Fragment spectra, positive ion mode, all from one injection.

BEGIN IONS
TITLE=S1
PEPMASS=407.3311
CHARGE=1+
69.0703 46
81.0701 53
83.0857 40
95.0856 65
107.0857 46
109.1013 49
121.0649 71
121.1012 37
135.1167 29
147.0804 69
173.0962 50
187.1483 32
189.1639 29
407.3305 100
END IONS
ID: Tentative composition C29H43O+. Class: Steroids and steroid derivatives. Confidence 0.88. Retention time: 6.4 min.
Peaks:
- 69.0703 C5H9+
- 81.0701 C6H9+
- 83.0857 C6H11+
- 95.0856 C7H11+
- 107.0857 C8H11+
- 109.1013 C8H13+
- 121.0649 C8H9O+
- 147.0804 C10H11O+
- 173.0962 C12H13O+
- 187.1483 C14H19+
- 189.1639 C14H21+
- 407.3305 C29H43O+ precursor

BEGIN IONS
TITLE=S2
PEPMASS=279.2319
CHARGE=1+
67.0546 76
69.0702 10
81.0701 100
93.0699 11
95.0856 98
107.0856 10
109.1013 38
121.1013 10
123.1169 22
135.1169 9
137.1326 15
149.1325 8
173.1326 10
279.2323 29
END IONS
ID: The ion is C18H31O2+. Confidence 1.00. Retention time: 6.4 min.
Peaks:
- 67.0546 C5H7+
- 69.0702 C5H9+
- 81.0701 C6H9+ loss of C12H22O2
- 93.0699 C7H9+ loss of C11H22O2
- 95.0856 C7H11+ loss of C11H20O2
- 107.0856 C8H11+ loss of C10H20O2
- 109.1013 C8H13+ loss of C10H18O2
- 137.1326 C10H17+ loss of C8H14O2
- 149.1325 C11H17+ loss of C7H14O2
- 279.2323 C18H31O2+ precursor

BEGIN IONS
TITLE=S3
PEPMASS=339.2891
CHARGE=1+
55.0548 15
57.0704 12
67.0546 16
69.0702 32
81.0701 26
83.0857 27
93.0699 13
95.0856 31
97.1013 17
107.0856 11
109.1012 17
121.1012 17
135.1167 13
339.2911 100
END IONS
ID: The ion is C21H39O3+. Class: Glycerolipids. Confidence 1.00. Retention time: 6.5 min.
Peaks:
- 55.0548 C4H7+
- 57.0704 C4H9+
- 67.0546 C5H7+
- 69.0702 C5H9+
- 81.0701 C6H9+
- 83.0857 C6H11+
- 93.0699 C7H9+
- 95.0856 C7H11+
- 97.1013 C7H13+
- 107.0856 C8H11+
- 109.1012 C8H13+
- 339.2911 C21H39O3+ precursor

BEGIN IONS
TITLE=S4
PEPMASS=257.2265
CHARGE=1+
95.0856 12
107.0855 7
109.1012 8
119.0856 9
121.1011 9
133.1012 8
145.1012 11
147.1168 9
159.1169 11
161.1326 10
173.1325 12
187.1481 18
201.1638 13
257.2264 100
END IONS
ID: The ion is C19H29+. Confidence 1.00. Retention time: 6.4 min.
Peaks:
- 95.0856 C7H11+ loss of C12H18
- 107.0855 C8H11+ loss of C11H18
- 109.1012 C8H13+ loss of C11H16
- 119.0856 C9H11+ loss of C10H18
- 187.1481 C14H19+ loss of C5H10
- 201.1638 C15H21+ loss of C4H8
- 257.2264 C19H29+ precursor

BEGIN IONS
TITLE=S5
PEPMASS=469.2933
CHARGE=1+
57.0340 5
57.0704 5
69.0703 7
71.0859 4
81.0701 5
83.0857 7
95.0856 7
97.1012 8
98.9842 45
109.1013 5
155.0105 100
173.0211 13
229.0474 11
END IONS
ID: [M+H]+ of LPG O-16:1, C22H45O8P. Confidence 0.91. Retention time: 6.4 min.
Peaks:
- 57.0340 C3H5O+
- 57.0704 C4H9+
- 69.0703 C5H9+
- 71.0859 C5H11+
- 81.0701 C6H9+
- 83.0857 C6H11+
- 95.0856 C7H11+
- 97.1012 C7H13+
- 98.9842 H4O4P+
- 109.1013 C8H13+
- 155.0105 C3H8O5P+
- 173.0211 C3H10O6P+
- 229.0474 C6H14O7P+

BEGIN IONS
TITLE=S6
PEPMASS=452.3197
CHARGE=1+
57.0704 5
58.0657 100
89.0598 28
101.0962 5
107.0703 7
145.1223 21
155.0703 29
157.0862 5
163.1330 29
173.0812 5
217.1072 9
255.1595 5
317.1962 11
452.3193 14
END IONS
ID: The ion is C22H46NO8+. Confidence 0.94. Retention time: 6.4 min.
Peaks:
- 57.0704 C4H9+
- 89.0598 C4H9O2+
- 101.0962 C6H13O+
- 107.0703 C4H11O3+
- 145.1223 C8H17O2+
- 155.0703 C8H11O3+
- 157.0862 C8H13O3+
- 163.1330 C8H19O3+
- 173.0812 C8H13O4+
- 217.1072 C10H17O5+
- 452.3193 C22H46NO8+ precursor

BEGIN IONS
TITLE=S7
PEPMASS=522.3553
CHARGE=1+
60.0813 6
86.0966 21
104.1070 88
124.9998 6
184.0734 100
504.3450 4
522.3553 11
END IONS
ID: Fragments are those of a lysophosphatidylcholine. Mass fits LPC 18:1, C26H52NO7P, as [M+H]+. The chain is known only by its carbons and double bonds. Retention time: 6.4 min.
Peaks:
- 60.0813 C3H10N+
- 86.0966 C5H12N+
- 104.1070 C5H14NO+
- 124.9998 C2H6O4P+
- 184.0734 C5H15NO4P+
- 504.3450 C26H51NO6P+ loss of H2O
- 522.3553 C26H53NO7P+ precursor

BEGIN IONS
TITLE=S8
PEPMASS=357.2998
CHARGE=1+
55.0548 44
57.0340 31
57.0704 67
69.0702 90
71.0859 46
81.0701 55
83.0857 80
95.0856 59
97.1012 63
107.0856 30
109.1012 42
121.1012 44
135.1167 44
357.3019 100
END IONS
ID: [M+H]+ of MG 18:1, C21H40O4. Confidence 0.97. Retention time: 6.4 min.
Peaks:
- 55.0548 C4H7+
- 57.0340 C3H5O+
- 57.0704 C4H9+
- 69.0702 C5H9+
- 71.0859 C5H11+
- 81.0701 C6H9+
- 83.0857 C6H11+
- 95.0856 C7H11+
- 97.1012 C7H13+
- 107.0856 C8H11+
- 109.1012 C8H13+
- 357.3019 C21H41O4+ precursor

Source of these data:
Source given for the study: environmental samples
MS platform: Q Exactive
Method: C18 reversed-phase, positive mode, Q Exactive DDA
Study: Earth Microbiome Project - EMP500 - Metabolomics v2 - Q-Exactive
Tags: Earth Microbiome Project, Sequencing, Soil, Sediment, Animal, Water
